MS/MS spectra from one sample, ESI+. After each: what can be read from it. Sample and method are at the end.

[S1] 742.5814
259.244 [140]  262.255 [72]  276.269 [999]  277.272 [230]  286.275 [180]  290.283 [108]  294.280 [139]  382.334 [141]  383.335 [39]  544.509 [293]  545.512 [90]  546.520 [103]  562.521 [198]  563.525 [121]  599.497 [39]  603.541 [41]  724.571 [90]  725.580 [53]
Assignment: [M+H]+ of HexCer 36:2;O3, C42H79NO9. (p = 0.95). Observed at 628 s.
Peak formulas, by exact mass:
  276.269 C19H34N+
  286.275 C17H36NO2+
  290.283 C20H36N+
  294.280 C19H36NO+
  544.509 C36H66NO2+
  562.521 C36H68NO3+
  724.571 C42H78NO8+ (loss of H2O)

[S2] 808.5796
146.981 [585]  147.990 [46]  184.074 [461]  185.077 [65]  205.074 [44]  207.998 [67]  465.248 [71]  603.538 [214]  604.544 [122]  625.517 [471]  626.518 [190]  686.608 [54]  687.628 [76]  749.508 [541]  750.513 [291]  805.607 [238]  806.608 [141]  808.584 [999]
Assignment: [M+Na]+ of C44H84NO8P. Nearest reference: PC 36:2; the fit is partial. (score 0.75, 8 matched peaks). Observed at 602 s.
Peak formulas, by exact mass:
  146.981 C2H5NaO4P+
  749.508 C41H75NaO8P+ (loss of C3H9N)
  808.584 precursor

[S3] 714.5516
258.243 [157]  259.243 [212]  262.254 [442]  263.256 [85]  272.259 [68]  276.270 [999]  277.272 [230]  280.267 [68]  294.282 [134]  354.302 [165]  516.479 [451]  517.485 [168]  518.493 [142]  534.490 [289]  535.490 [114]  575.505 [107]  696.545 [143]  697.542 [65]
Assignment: Likely formula C40H75NO9 ([M+H]+, ion C40H76NO9+). Class: Sphingolipids. (p = 0.98). Observed at 594 s.
Peak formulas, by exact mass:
  258.243 C15H32NO2+
  259.243 C19H31+
  262.254 C18H32N+
  272.259 C16H34NO2+
  276.270 C19H34N+
  354.302 C21H40NO3+
  516.479 C34H62NO2+
  518.493 C34H64NO2+
  534.490 C34H64NO3+
  575.505 C37H67O4+

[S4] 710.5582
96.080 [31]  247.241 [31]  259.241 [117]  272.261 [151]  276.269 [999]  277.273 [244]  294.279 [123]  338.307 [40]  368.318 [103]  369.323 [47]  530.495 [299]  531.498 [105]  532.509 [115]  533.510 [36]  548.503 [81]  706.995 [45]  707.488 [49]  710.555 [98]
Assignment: Ion formula C41H76NO8+; adduct and structure open. Class: Sphingolipids. (p = 0.99). Observed at 611 s.
Peak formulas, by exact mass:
  259.241 C19H31+
  276.269 C19H34N+
  294.279 C19H36NO+
  338.307 C21H40NO2+
  368.318 C22H42NO3+
  530.495 C35H64NO2+
  532.509 C35H66NO2+
  548.503 C35H66NO3+
  710.555 precursor

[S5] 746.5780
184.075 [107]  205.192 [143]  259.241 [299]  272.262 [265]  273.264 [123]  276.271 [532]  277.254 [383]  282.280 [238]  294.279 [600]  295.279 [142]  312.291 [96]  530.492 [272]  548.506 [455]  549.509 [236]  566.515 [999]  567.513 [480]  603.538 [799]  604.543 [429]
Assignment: Likely formula C41H79NO10 ([M+H]+, ion C41H80NO10+). (p = 0.95). Observed at 561 s.
Peak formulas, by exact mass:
  259.241 C19H31+
  277.254 C19H33O+
  282.280 C18H36NO+
  294.279 C19H36NO+
  548.506 C35H66NO3+
  566.515 C35H68NO4+
  567.513 C39H67O2+
  603.538 C39H71O4+
  604.543 C39H72O4+•

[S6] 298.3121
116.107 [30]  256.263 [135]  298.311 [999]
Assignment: Likely formula C19H39NO ([M+H]+, ion C19H40NO+). (p = 0.93). Observed at 557 s.
Peak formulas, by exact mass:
  116.107 C6H14NO+
  256.263 C16H34NO+ (loss of C3H6)
  298.311 precursor

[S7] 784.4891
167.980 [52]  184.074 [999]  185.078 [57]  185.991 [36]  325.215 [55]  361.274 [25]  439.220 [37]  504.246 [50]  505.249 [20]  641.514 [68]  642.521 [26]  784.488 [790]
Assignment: The ion is best explained as C45H71NO8P+. Observed at 787 s.
Peak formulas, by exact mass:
  184.074 C5H15NO4P+
  641.514 C41H69O5+
  784.488 precursor

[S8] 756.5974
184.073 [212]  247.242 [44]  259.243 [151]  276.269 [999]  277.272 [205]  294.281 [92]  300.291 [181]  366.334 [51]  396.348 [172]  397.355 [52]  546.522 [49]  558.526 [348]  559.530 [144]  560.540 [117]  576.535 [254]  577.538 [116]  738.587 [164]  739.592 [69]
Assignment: Likely formula C43H81NO9 ([M+H]+, ion C43H82NO9+). Class: Sphingolipids. (p = 0.98). Observed at 643 s.
Peak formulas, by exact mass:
  184.073 C9H12O4+•
  247.242 C18H31+
  259.243 C19H31+
  276.269 C19H34N+
  294.281 C19H36NO+
  300.291 C18H38NO2+
  396.348 C24H46NO3+
  546.522 C36H68NO2+
  558.526 C37H68NO2+
  560.540 C37H70NO2+
  576.535 C37H70NO3+
  738.587 C43H80NO8+ (loss of H2O)

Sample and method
Source given for the study: food metagenome
MS platform: maXis
Study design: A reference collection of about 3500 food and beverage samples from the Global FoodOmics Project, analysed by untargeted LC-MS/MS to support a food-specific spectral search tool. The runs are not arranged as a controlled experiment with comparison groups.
Material: food and beverage
Method: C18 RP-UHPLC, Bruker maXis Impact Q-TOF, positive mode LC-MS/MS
Extract: ethanol
Data set: Global Foodomics dataset 3500
